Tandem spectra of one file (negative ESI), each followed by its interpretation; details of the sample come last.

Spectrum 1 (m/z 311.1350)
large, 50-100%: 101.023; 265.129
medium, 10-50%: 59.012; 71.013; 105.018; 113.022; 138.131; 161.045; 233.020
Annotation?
Ion formula C12H23O9-; adduct and structure open. RT 4.4 min. Energy setting: 30.

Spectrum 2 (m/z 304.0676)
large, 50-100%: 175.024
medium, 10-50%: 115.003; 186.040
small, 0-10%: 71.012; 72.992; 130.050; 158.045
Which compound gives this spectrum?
Fragment formulas: 186.040 C7H8NO5-, 175.024 C6H7O6-, 130.050 C5H8NO3-, 115.003 C4H3O4-, 72.992 C2HO3-, 71.012 C3H3O2-. Likely formula C11H15NO9 ([M-H]-, ion C11H14NO9-). RT 4.9 min. Energy setting: 30.

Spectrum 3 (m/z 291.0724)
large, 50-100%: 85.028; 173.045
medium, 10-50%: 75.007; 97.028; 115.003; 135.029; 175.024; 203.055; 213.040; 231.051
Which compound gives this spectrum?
Fragments: 203.055 C8H11O6-, 173.045 C7H9O5-, 85.028 C4H5O2-. The ion is best explained as C11H15O9-. RT 4.9 min. Energy setting: 30.

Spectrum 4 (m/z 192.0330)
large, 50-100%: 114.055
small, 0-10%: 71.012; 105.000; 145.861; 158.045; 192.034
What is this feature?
Assigned ions: 158.045 C6H8NO4-, 114.055 C5H8NO2-, 71.012 C3H3O2-. Likely formula C6H11NO4S ([M-H]-, ion C6H10NO4S-). Class: Carboxylic acids and derivatives. RT 5.7 min. Energy setting: 30.
Ranked candidates for C6H11NO4S [M-H]-: 16% 2-(1-carboxyethylamino)-3-sulfanylpropanoic acid, CC(NC(CS)C(=O)O)C(=O)O | 5% 2-(2-sulfanylethylamino)butanedioic acid, O=C(O)CC(NCCS)C(=O)O | 79% other

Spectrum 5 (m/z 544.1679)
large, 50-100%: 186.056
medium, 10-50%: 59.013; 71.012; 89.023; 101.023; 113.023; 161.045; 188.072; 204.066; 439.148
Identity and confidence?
Peaks explained: 204.066 C11H10NO3-, 186.056 C11H8NO2-, 161.045 C6H9O5-, 71.012 C3H3O2-. Ion formula C23H30NO14-; adduct and structure open. RT 5.7 min. Energy setting: 30.

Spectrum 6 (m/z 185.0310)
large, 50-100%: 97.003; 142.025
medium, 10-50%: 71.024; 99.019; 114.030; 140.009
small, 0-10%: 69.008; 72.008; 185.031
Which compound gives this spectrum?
Assigned ions: 142.025 C4H4N3O3-, 140.009 C4H2N3O3-, 114.030 C3H4N3O2-, 99.019 C3H3N2O2-, 97.003 C3HN2O2-, 71.024 C2H3N2O-. Ion formula probably C5H5N4O4-. RT 5.8 min. Energy setting: 30.

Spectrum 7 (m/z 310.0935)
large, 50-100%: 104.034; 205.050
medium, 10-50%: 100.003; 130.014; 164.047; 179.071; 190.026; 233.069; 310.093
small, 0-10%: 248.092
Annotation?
Main product ions: 205.050 C11H9O4-, 179.071 C10H11O3-, 104.034 C3H6NO3-, 100.003 C3H2NO3-. Ion formula C14H16NO7-; adduct and structure open. Class: Carboxylic acids and derivatives. RT 5.9 min. Energy setting: 30.

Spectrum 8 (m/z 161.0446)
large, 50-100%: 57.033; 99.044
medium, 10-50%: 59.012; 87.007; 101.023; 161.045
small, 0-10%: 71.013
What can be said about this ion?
Main product ions: 101.023 C4H5O3-, 99.044 C5H7O2-, 59.012 C2H3O2-, 57.033 C3H5O-. Ion formula C6H9O5-; adduct and structure open. Class: Fatty Acyls. RT 6.6 min. Energy setting: 30.

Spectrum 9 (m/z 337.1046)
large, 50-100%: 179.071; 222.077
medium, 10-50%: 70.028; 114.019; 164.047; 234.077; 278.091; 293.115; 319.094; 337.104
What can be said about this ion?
Fragments: 179.071 C10H11O3-, 114.019 C4H4NO3-, 70.028 C3H4NO-. Likely formula C15H18N2O7 ([M-H]-, ion C15H17N2O7-). Class: Carboxylic acids and derivatives. RT 6.6 min. Energy setting: 30.
Ranked candidates for C15H18N2O7 [M-H]-: 22% COc1cc(C=CC(=O)NC(CC(N)=O)C(=O)O)cc(OC)c1O (in silico) | 78% other

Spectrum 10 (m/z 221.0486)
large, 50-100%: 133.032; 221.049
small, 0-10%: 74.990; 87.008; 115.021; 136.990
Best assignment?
Assigned ions: 136.990 C3H5O4S-, 133.032 C5H9O2S-, 115.021 C5H7OS-, 87.008 C3H3O3-, 74.990 C2H3OS-. Ion formula probably C8H13O5S-. RT 7.7 min. Energy setting: 30.

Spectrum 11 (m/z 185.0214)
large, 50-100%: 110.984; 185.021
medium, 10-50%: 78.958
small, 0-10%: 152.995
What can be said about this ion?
Main product ions: 110.984 CH4O4P-, 78.958 O3P-. Ion formula C4H10O6P-; adduct and structure open. Class: Organic phosphoric acids and derivatives. RT 7.7 min. Energy setting: 30.

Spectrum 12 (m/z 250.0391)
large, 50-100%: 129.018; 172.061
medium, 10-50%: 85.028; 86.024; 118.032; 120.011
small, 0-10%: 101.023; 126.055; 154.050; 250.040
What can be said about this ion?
Main product ions: 172.061 C7H10NO4-, 129.018 C5H5O4-. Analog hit: gamma-Glutamylcysteine | NC(CCC(=O)NC(CS)C(=O)O)C(=O)O | [M-H]- | delta +0.9840 | +O -HN. Formula C8H13NO6S, [M-H]-. Suggests NH replaced by O (such as amide to acid). The formula is firmer than the structure. RT 8.1 min. Energy setting: 30.

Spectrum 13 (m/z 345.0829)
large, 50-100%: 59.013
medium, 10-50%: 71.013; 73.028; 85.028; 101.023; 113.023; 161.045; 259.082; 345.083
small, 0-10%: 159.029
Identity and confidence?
Ion formula C14H17O10-; adduct and structure open. RT 8.4 min. Energy setting: 30.

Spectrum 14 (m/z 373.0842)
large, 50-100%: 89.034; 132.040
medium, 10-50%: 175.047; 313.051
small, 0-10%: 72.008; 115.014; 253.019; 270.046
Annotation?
Ion formula C8H14N8NaO8-; adduct and structure open. This ion alone may not settle the call. RT 8.6 min. Energy setting: 30.

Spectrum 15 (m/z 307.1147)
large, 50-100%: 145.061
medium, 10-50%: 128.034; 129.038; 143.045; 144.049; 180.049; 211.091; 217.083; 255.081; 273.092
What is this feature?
Fragments: 255.081 C7H15N2O8-, 145.061 C5H9N2O3-, 143.045 C5H7N2O3-, 128.034 C5H6NO3-. Likely formula C11H20N2O8 ([M-H]-, ion C11H19N2O8-). RT 9.0 min. Energy setting: 30.

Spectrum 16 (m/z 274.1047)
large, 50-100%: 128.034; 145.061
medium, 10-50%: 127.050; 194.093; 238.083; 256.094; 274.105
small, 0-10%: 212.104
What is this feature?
Ion formula C10H16N3O6-; adduct and structure open. Class: Carboxylic acids and derivatives. RT 9.5 min. Energy setting: 30.

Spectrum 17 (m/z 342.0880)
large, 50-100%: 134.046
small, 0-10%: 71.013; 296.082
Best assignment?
Ion formula C12H16N5O5S-; adduct and structure open. RT 9.7 min. Energy setting: 30.

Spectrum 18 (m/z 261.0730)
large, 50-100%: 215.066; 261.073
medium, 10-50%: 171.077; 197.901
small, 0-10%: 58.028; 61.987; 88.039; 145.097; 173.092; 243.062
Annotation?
Fragment formulas: 215.066 C8H11N2O5-, 171.077 C7H11N2O3-. Ion formula C9H13N2O7-; adduct and structure open. Class: Carboxylic acids and derivatives. RT 10.2 min. Energy setting: 30.

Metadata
Organism: Arabidopsis thaliana
Mass spectrometer: Thermo Q Exactive HF hybrid Orbitrap
Preparation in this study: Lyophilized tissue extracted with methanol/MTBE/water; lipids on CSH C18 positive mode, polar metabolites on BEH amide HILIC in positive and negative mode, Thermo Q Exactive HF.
Material: plant tissue
Method: HILIC amide, negative mode
Study: Arabidopsis Nit1 knockout metabolomics
